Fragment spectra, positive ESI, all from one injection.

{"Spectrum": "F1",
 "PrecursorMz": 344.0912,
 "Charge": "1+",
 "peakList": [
  {"mz": 112.021, "intensity": 2, "annotation": "C5H6NS+"},
  {"mz": 137.071, "intensity": 2, "annotation": "C7H9N2O+"},
  {"mz": 151.033, "intensity": 2, "annotation": "C7H7N2S+ loss of C6H11NO6"},
  {"mz": 153.066, "intensity": 6, "annotation": "C7H9N2O2+ loss of C6H9NO4S"},
  {"mz": 165.066, "intensity": 6, "annotation": "C8H9N2O2+ loss of C5H9NO4S"},
  {"mz": 191.081, "intensity": 1, "annotation": "C10H11N2O2+ loss of C3H7NO4S"},
  {"mz": 192.089, "intensity": 1},
  {"mz": 197.038, "intensity": 19, "annotation": "C8H9N2O2S+ loss of C5H9NO4"},
  {"mz": 215.049, "intensity": 1},
  {"mz": 223.052, "intensity": 2},
  {"mz": 225.069, "intensity": 13, "annotation": "C10H13N2O2S+ loss of C3H5NO4"},
  {"mz": 241.064, "intensity": 7, "annotation": "C10H13N2O3S+ loss of C3H5NO3"},
  {"mz": 269.059, "intensity": 17, "annotation": "C11H13N2O4S+ loss of C2H5NO2"},
  {"mz": 280.075, "intensity": 8, "annotation": "C12H14N3O3S+ loss of CH2O2 + H2O"},
  {"mz": 287.069, "intensity": 1},
  {"mz": 298.085, "intensity": 3, "annotation": "C12H16N3O4S+ loss of CH2O2"},
  {"mz": 326.080, "intensity": 31, "annotation": "C13H16N3O5S+ loss of H2O"},
  {"mz": 344.091, "intensity": 100, "annotation": "C13H18N3O6S+ (precursor)"}
]}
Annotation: Ion C13H18N3O6S+, likely [M+H]+ of C13H17N3O6S; structure open. RT = 2.6 min

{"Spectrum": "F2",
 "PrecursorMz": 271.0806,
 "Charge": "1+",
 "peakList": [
  {"mz": 79.054, "intensity": 21, "annotation": "C6H7+ loss of C6H8O7"},
  {"mz": 81.034, "intensity": 90, "annotation": "C5H5O+ loss of C7H10O6"},
  {"mz": 83.049, "intensity": 29, "annotation": "C5H7O+ loss of C7H8O6"},
  {"mz": 85.028, "intensity": 45, "annotation": "C4H5O2+ loss of C8H10O5"},
  {"mz": 91.054, "intensity": 18, "annotation": "C7H7+ loss of C5H8O7"},
  {"mz": 95.049, "intensity": 25, "annotation": "C6H7O+ loss of C6H8O6"},
  {"mz": 97.028, "intensity": 100, "annotation": "C5H5O2+ loss of C7H10O5"},
  {"mz": 99.044, "intensity": 83, "annotation": "C5H7O2+ loss of C7H8O5"},
  {"mz": 107.049, "intensity": 22, "annotation": "C7H7O+ loss of C5H8O6"},
  {"mz": 109.028, "intensity": 89, "annotation": "C6H5O2+ loss of C6H10O5"},
  {"mz": 111.044, "intensity": 29, "annotation": "C6H7O2+ loss of C6H8O5"},
  {"mz": 123.044, "intensity": 31, "annotation": "C7H7O2+ loss of C5H8O5"},
  {"mz": 127.039, "intensity": 85, "annotation": "C6H7O3+ loss of C6H8O4"},
  {"mz": 134.027, "intensity": 17},
  {"mz": 135.044, "intensity": 23, "annotation": "C8H7O2+ loss of C4H8O5"},
  {"mz": 137.059, "intensity": 17, "annotation": "C8H9O2+ loss of C4H6O5"},
  {"mz": 139.039, "intensity": 16, "annotation": "C7H7O3+ loss of C5H8O4"},
  {"mz": 151.039, "intensity": 34, "annotation": "C8H7O3+ loss of C4H8O4"},
  {"mz": 163.039, "intensity": 29, "annotation": "C9H7O3+ loss of C3H8O4"},
  {"mz": 165.055, "intensity": 32, "annotation": "C9H9O3+ loss of C3H6O4"},
  {"mz": 181.050, "intensity": 34, "annotation": "C9H9O4+ loss of C3H6O3"},
  {"mz": 193.049, "intensity": 38, "annotation": "C10H9O4+ loss of C2H6O3"},
  {"mz": 199.060, "intensity": 21, "annotation": "C9H11O5+ loss of C3H4O2"},
  {"mz": 223.061, "intensity": 21, "annotation": "C11H11O5+ loss of CH4O2"},
  {"mz": 235.060, "intensity": 25, "annotation": "C12H11O5+ loss of 2 H2O"},
  {"mz": 241.070, "intensity": 22, "annotation": "C11H13O6+ loss of CH2O"},
  {"mz": 253.070, "intensity": 30, "annotation": "C12H13O6+ loss of H2O"},
  {"mz": 271.081, "intensity": 99, "annotation": "C12H15O7+ (precursor)"}
]}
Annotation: Ion formula C12H15O7+; adduct and structure open. RT = 1.2 min

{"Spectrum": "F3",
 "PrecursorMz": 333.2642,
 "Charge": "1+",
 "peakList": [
  {"mz": 72.081, "intensity": 5, "annotation": "C4H10N+"},
  {"mz": 84.081, "intensity": 25, "annotation": "C5H10N+"},
  {"mz": 98.975, "intensity": 3},
  {"mz": 103.054, "intensity": 5, "annotation": "C8H7+"},
  {"mz": 112.112, "intensity": 93, "annotation": "C7H14N+"},
  {"mz": 129.139, "intensity": 47, "annotation": "C7H17N2+"},
  {"mz": 131.049, "intensity": 34, "annotation": "C9H7O+"},
  {"mz": 158.996, "intensity": 5},
  {"mz": 177.007, "intensity": 5},
  {"mz": 188.107, "intensity": 33, "annotation": "C12H14NO+ loss of C7H19N3"},
  {"mz": 253.023, "intensity": 3},
  {"mz": 259.180, "intensity": 18, "annotation": "C16H23N2O+ loss of C3H10N2"},
  {"mz": 316.237, "intensity": 5, "annotation": "C19H30N3O+ loss of NH3"},
  {"mz": 333.264, "intensity": 100, "annotation": "C19H33N4O+ (precursor)"}
]}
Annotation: Ion C19H33N4O+, likely [M+H]+ of C19H32N4O; structure open. RT = 1.6 min.
Chance of each structure for C19H32N4O [M+H]+: 17% NCCCNCCCCNCCCNC(=O)C=Cc1ccccc1 (in silico); 83% something else

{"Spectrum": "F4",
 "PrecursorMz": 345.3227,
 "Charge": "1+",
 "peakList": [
  {"mz": 70.065, "intensity": 2},
  {"mz": 72.081, "intensity": 4, "annotation": "C4H10N+"},
  {"mz": 84.081, "intensity": 22, "annotation": "C5H10N+"},
  {"mz": 98.060, "intensity": 2},
  {"mz": 112.112, "intensity": 92, "annotation": "C7H14N+"},
  {"mz": 125.096, "intensity": 2},
  {"mz": 129.139, "intensity": 47, "annotation": "C7H17N2+"},
  {"mz": 130.123, "intensity": 2},
  {"mz": 182.154, "intensity": 9, "annotation": "C11H20NO+ loss of C7H21N3O"},
  {"mz": 200.165, "intensity": 25, "annotation": "C11H22NO2+ loss of C7H19N3"},
  {"mz": 203.223, "intensity": 3},
  {"mz": 271.238, "intensity": 14, "annotation": "C15H31N2O2+ loss of C3H10N2"},
  {"mz": 328.296, "intensity": 3},
  {"mz": 345.323, "intensity": 100, "annotation": "C18H41N4O2+ (precursor)"}
]}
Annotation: Ion C18H41N4O2+, likely [M+H]+ of C18H40N4O2; structure open. RT = 1.7 min.
Chance of each structure for C18H40N4O2 [M+H]+: 20% CCCCCC(O)CC(=O)NCCCNCCCCNCCCN (in silico); 80% something else

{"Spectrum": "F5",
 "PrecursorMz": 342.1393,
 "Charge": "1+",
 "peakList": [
  {"mz": 70.066, "intensity": 2},
  {"mz": 72.081, "intensity": 2},
  {"mz": 73.029, "intensity": 3},
  {"mz": 81.033, "intensity": 4},
  {"mz": 85.028, "intensity": 100, "annotation": "C4H5O2+"},
  {"mz": 97.028, "intensity": 25, "annotation": "C5H5O2+"},
  {"mz": 99.044, "intensity": 9, "annotation": "C5H7O2+"},
  {"mz": 101.023, "intensity": 4},
  {"mz": 109.028, "intensity": 4, "annotation": "C6H5O2+"},
  {"mz": 115.039, "intensity": 4},
  {"mz": 127.039, "intensity": 83, "annotation": "C6H7O3+"},
  {"mz": 145.049, "intensity": 61, "annotation": "C6H9O4+ loss of C6H15NO6"},
  {"mz": 163.060, "intensity": 9, "annotation": "C6H11O5+ loss of C6H13NO5"},
  {"mz": 180.088, "intensity": 89},
  {"mz": 271.080, "intensity": 3}
]}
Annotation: Ion formula C12H24NO10+; adduct and structure open. RT = 1.2 min

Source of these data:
Sample origin: Solanum lycopersicum
MS platform: Q Exactive
Extract: methanol-water (1:1)
Time: 3 days post planting
Material: Seedling
Method: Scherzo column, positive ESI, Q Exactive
Dataset: Tomato Endophyte Positive Mode
Tags: Tomato, Endophyte
MassIVE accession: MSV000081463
